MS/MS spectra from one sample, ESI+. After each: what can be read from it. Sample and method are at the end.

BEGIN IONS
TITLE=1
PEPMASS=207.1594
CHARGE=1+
131.107 100 C7H15O2+
117.091 17 C6H13O2+
161.096 10
147.080 7
189.091 6
119.086 6 C9H11+
133.102 5
105.071 5 C8H9+
81.071 5 C6H9+
193.014 5
189.055 4
123.081 4 C8H11O+
147.117 4
99.081 4
115.076 4
149.097 3
109.066 3
93.071 3
179.108 3
207.157 3
161.060 3
89.060 3
145.101 3
107.086 3
147.045 3
165.092 3
137.097 2
189.128 2
161.133 2
121.101 2
143.086 2
179.070 2
142.924 2
165.055 2
133.065 2
END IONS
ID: Ion C10H23O4+, likely [M+H]+ of C10H22O4; structure open. Likely class: Organooxygen compounds. Eluted at 203 s.

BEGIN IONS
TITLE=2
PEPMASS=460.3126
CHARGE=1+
89.060 100 C4H9O2+
133.086 79 C6H13O3+
99.081 39 C6H11O+
443.286 38 C20H43O10+
143.107 20 C8H15O2+
87.045 17 C4H7O2+
81.071 16 C6H9+
177.112 14 C8H17O4+
187.133 9 C10H19O3+
195.123 8 C8H19O5+
231.159 6 C12H23O4+
151.097 6 C6H15O4+
239.149 5 C10H23O6+
249.170 5 C12H25O5+
425.275 4
131.071 4
99.045 3
83.086 3
107.071 3
293.196 2
END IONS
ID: Ion C20H46NO10+, likely [M+NH4]+ of C20H42O10; structure open. Likely class: Organooxygen compounds. Eluted at 205 s.

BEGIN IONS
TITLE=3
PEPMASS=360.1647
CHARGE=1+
111.045 100 C6H7O2+
325.129 85 C16H21O7+
209.173 59
307.118 49 C16H19O6+
279.124 39 C15H19O5+
208.170 38 C13H22NO+
247.097 31 C14H15O4+
265.108 30 C14H17O5+
297.134 28 C15H21O6+
219.102 28 C13H15O3+
261.113 24 C15H17O4+
307.154 23
343.140 23 C16H23O8+
325.166 22
233.118 20 C14H17O3+
237.112 20
191.107 20 C12H15O2+
289.108 18 C16H17O5+
293.103 18 C15H17O6+
311.113 17 C15H19O7+
205.086 16
311.150 16
177.092 16 C11H13O2+
201.092 15 C13H13O2+
325.092 15
173.096 13 C12H13O+
223.097 13 C12H15O4+
165.092 13 C10H13O2+
151.075 13 C9H11O2+
251.092 13 C13H15O5+
135.081 13 C9H11O+
251.128 12 C14H19O4+
149.096 12 C10H13O+
83.050 12 C5H7O+
289.144 12
229.087 12 C14H13O3+
END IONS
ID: The ion is C16H26NO8+. Eluted at 207 s.

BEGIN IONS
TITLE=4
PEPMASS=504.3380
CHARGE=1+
89.060 100 C4H9O2+
133.086 68 C6H13O3+
99.081 32 C6H11O+
487.312 30 C22H47O11+
177.112 17 C8H17O4+
87.045 14 C4H7O2+
143.107 11 C8H15O2+
81.071 11 C6H9+
195.123 6 C8H19O5+
187.133 6 C10H19O3+
239.149 5 C10H23O6+
151.097 4 C6H15O4+
131.071 4
231.160 4
283.176 3
469.301 3
293.197 2
107.071 2
END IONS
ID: Ion C22H50NO11+, likely [M+NH4]+ of C22H46O11; structure open. Likely class: Organooxygen compounds. Eluted at 208 s.

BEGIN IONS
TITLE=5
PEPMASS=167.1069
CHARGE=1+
107.086 100 C8H11+
84.960 72
149.096 53 C10H13O+
167.107 43 C10H15O2+ precursor
121.102 35 C9H13+
109.065 32 C7H9O+
93.071 20 C7H9+
79.055 16 C6H7+
105.070 12 C8H9+
123.081 11 C8H11O+
102.971 11
81.071 11 C6H9+
131.086 7 C10H11+
91.055 6 C7H7+
139.112 5 C9H15O+
95.086 5 C7H11+
125.097 4
125.987 3
120.981 3
121.065 3
125.060 3
97.066 3
95.050 2
143.997 2
END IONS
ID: The ion is C10H15O2+. Eluted at 208 s.

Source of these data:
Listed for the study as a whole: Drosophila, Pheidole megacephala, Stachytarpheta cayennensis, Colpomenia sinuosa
Mass spectrometer: Q Exactive
Preparation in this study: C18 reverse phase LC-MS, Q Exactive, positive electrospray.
Extract: methanol (100%)
Method: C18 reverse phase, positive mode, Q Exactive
Latitude and longitude as deposited: 21.59 N, 157.96 W
Material: seawater dissolved organic matter
Data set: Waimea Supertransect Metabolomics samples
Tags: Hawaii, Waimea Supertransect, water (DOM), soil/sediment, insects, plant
